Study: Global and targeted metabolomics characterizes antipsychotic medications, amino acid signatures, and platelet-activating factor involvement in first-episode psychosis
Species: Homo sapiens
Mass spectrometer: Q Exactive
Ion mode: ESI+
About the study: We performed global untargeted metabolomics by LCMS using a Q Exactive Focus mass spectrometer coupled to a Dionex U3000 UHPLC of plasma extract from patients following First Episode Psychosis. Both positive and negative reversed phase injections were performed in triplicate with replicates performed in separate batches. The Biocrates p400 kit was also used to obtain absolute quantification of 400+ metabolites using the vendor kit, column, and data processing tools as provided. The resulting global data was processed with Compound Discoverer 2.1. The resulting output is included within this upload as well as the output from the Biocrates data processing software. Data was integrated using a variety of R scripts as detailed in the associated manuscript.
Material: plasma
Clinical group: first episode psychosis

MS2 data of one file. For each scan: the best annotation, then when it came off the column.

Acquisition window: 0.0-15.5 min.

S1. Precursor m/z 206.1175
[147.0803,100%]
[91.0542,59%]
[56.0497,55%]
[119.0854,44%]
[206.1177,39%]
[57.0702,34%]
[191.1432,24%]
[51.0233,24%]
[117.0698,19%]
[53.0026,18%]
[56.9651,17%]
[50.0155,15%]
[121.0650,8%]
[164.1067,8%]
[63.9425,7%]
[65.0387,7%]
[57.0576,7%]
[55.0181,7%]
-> The ion is C12H16NO2+. It comes off at 0.22 min.
Annotated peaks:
  m/z 50.0155 C4H2+•
  m/z 51.0233 C4H3+ loss of C8H13NO2
  m/z 53.0026 C3HO+ loss of C9H15NO
  m/z 55.0181 C3H3O+ loss of C9H13NO
  m/z 56.0497 C3H6N+ loss of C9H10O2
  m/z 57.0702 C4H9+ loss of C8H7NO2
  m/z 65.0387 C5H5+ loss of C7H11NO2
  m/z 91.0542 C7H7+ loss of C5H9NO2
  m/z 117.0698 C9H9+ loss of C3H7NO2
  m/z 119.0854 C9H11+ loss of C3H5NO2
  m/z 121.0650 C8H9O+ loss of C4H7NO
  m/z 147.0803 C10H11O+ loss of C2H5NO
  m/z 164.1067 C10H14NO+ loss of C2H2O
  m/z 206.1177 C12H16NO2+ (precursor)

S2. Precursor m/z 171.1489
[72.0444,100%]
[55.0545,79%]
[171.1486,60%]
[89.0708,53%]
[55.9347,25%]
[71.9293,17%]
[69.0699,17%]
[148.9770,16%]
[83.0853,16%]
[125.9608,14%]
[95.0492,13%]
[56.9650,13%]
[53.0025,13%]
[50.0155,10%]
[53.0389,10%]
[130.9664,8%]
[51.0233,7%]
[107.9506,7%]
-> C9H19N2O+; most likely C9H18N2O as [M+H]+. No structure assigned. It comes off at 0.52 min.
Structure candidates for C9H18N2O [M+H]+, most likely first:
  3-Cyclohexyl-1,1-dimethylurea, CN(C)C(=O)NC1CCCCC1, p=0.31
  N,N,4,4,6-pentamethyl-5,6-dihydro-1,3-oxazin-2-amine, CC1CC(C)(C)N=C(N(C)C)O1, p=0.03
  not listed, p=0.66
Annotated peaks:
  m/z 50.0155 C4H2+•
  m/z 51.0233 C4H3+ loss of C5H16N2O
  m/z 53.0025 C3HO+ loss of C6H18N2
  m/z 53.0389 C4H5+ loss of C5H14N2O
  m/z 55.0545 C4H7+ loss of C5H12N2O
  m/z 69.0699 C5H9+ loss of C4H10N2O
  m/z 72.0444 C3H6NO+ loss of C6H13N
  m/z 83.0853 C6H11+ loss of C3H8N2O
  m/z 89.0708 C3H9N2O+ loss of C6H10
  m/z 171.1486 C9H19N2O+ (precursor)

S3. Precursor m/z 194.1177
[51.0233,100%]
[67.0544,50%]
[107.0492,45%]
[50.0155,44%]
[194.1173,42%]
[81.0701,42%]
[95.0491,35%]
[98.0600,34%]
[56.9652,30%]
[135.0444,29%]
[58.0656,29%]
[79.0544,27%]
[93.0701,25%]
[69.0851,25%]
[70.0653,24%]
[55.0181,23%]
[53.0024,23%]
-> The ion is C11H16NO2+. It comes off at 0.77 min.
Structure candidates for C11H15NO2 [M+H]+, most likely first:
  1,3-Benzodioxolylbutanamine, CCC(N)Cc1ccc2c(c1)OCO2, p=0.21
  not listed, p=0.79
Annotated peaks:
  m/z 50.0155 C4H2+•
  m/z 51.0233 C4H3+ loss of C7H13NO2
  m/z 53.0024 C3HO+ loss of C8H15NO
  m/z 55.0181 C3H3O+ loss of C8H13NO
  m/z 58.0656 C3H8N+ loss of C8H8O2
  m/z 67.0544 C5H7+ loss of C6H9NO2
  m/z 70.0653 C4H8N+ loss of C7H8O2
  m/z 79.0544 C6H7+ loss of C5H9NO2
  m/z 81.0701 C6H9+ loss of C5H7NO2
  m/z 93.0701 C7H9+ loss of C4H7NO2
  m/z 95.0491 C6H7O+ loss of C5H9NO
  m/z 98.0600 C5H8NO+ loss of C6H8O
  m/z 107.0492 C7H7O+ loss of C4H9NO
  m/z 135.0444 C8H7O2+ loss of C3H9N
  m/z 194.1173 C11H16NO2+ (precursor)

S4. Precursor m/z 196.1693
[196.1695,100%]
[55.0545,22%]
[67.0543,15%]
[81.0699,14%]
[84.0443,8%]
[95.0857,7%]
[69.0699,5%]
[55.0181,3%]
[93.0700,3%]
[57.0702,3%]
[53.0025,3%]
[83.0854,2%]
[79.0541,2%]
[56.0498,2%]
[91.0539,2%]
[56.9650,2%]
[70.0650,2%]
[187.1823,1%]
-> C12H22NO+; most likely C12H21NO as [M+H]+. No structure assigned. It comes off at 0.43 min.
Structure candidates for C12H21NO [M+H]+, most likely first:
  5-[(E)-oct-1-enyl]pyrrolidin-2-one, CCCCCCC=CC1CCC(=O)N1, p=0.16
  not listed, p=0.84
Annotated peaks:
  m/z 53.0025 C3HO+ loss of C9H21N
  m/z 55.0181 C3H3O+ loss of C9H19N
  m/z 55.0545 C4H7+ loss of C8H15NO
  m/z 56.0498 C3H6N+ loss of C9H16O
  m/z 57.0702 C4H9+ loss of C8H13NO
  m/z 67.0543 C5H7+ loss of C7H15NO
  m/z 69.0699 C5H9+ loss of C7H13NO
  m/z 70.0650 C4H8N+ loss of C8H14O
  m/z 79.0541 C6H7+ loss of C6H15NO
  m/z 81.0699 C6H9+ loss of C6H13NO
  m/z 83.0854 C6H11+ loss of C6H11NO
  m/z 84.0443 C4H6NO+ loss of C8H16
  m/z 91.0539 C7H7+ loss of C5H15NO
  m/z 93.0700 C7H9+ loss of C5H13NO
  m/z 95.0857 C7H11+ loss of C5H11NO
  m/z 196.1695 C12H22NO+ (precursor)

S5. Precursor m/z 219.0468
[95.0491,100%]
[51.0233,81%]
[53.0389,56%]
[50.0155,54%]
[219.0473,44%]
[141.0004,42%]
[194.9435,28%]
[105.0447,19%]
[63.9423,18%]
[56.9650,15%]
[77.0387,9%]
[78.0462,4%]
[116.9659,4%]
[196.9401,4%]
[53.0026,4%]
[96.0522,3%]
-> The ion is C12H11O2S+. It comes off at 0.15 min.
Annotated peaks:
  m/z 50.0155 C4H2+•
  m/z 51.0233 C4H3+ loss of C8H8O2S
  m/z 53.0389 C4H5+ loss of C8H6O2S
  m/z 77.0387 C6H5+ loss of C6H6O2S
  m/z 95.0491 C6H7O+ loss of C6H4OS
  m/z 141.0004 C6H5O2S+ loss of C6H6
  m/z 219.0473 C12H11O2S+ (precursor)

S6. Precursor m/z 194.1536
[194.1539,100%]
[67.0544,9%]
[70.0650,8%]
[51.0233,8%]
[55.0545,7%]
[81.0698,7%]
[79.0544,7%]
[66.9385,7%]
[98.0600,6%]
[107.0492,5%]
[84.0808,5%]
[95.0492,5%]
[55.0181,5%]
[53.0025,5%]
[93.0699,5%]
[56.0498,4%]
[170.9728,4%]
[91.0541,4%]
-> The ion is C12H20NO+. It comes off at 0.11 min.
Annotated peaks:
  m/z 51.0233 C4H3+ loss of C8H17NO
  m/z 53.0025 C3HO+ loss of C9H19N
  m/z 55.0181 C3H3O+ loss of C9H17N
  m/z 55.0545 C4H7+ loss of C8H13NO
  m/z 56.0498 C3H6N+ loss of C9H14O
  m/z 67.0544 C5H7+ loss of C7H13NO
  m/z 70.0650 C4H8N+ loss of C8H12O
  m/z 79.0544 C6H7+ loss of C6H13NO
  m/z 81.0698 C6H9+ loss of C6H11NO
  m/z 84.0808 C5H10N+ loss of C7H10O
  m/z 91.0541 C7H7+ loss of C5H13NO
  m/z 93.0699 C7H9+ loss of C5H11NO
  m/z 95.0492 C6H7O+ loss of C6H13N
  m/z 98.0600 C5H8NO+ loss of C7H12
  m/z 107.0492 C7H7O+ loss of C5H13N
  m/z 194.1539 C12H20NO+ (precursor)

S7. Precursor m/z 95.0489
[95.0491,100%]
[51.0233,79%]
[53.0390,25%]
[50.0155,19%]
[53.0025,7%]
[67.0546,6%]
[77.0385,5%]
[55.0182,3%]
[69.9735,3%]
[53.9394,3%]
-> The ion is C6H7O+. Possibly formed in the source. It comes off at 0.18 min.
Annotated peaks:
  m/z 50.0155 C4H2+•
  m/z 51.0233 C4H3+ loss of C2H4O
  m/z 53.0025 C3HO+ loss of C3H6
  m/z 53.0390 C4H5+ loss of C2H2O
  m/z 55.0182 C3H3O+ loss of C3H4
  m/z 67.0546 C5H7+ loss of CO
  m/z 77.0385 C6H5+ loss of H2O
  m/z 95.0491 C6H7O+ (precursor)

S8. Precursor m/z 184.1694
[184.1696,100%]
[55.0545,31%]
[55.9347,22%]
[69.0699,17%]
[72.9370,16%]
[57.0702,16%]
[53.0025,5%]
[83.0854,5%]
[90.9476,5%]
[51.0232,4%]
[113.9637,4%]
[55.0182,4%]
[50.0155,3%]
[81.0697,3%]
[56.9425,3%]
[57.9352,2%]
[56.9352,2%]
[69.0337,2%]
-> The ion is C11H22NO+. It comes off at 0.46 min.
Annotated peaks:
  m/z 50.0155 C4H2+•
  m/z 51.0232 C4H3+ loss of C7H19NO
  m/z 53.0025 C3HO+ loss of C8H21N
  m/z 55.0182 C3H3O+ loss of C8H19N
  m/z 55.0545 C4H7+ loss of C7H15NO
  m/z 57.0702 C4H9+ loss of C7H13NO
  m/z 69.0337 C4H5O+ loss of C7H17N
  m/z 69.0699 C5H9+ loss of C6H13NO
  m/z 81.0697 C6H9+ loss of C5H13NO
  m/z 83.0854 C6H11+ loss of C5H11NO
  m/z 184.1696 C11H22NO+ (precursor)
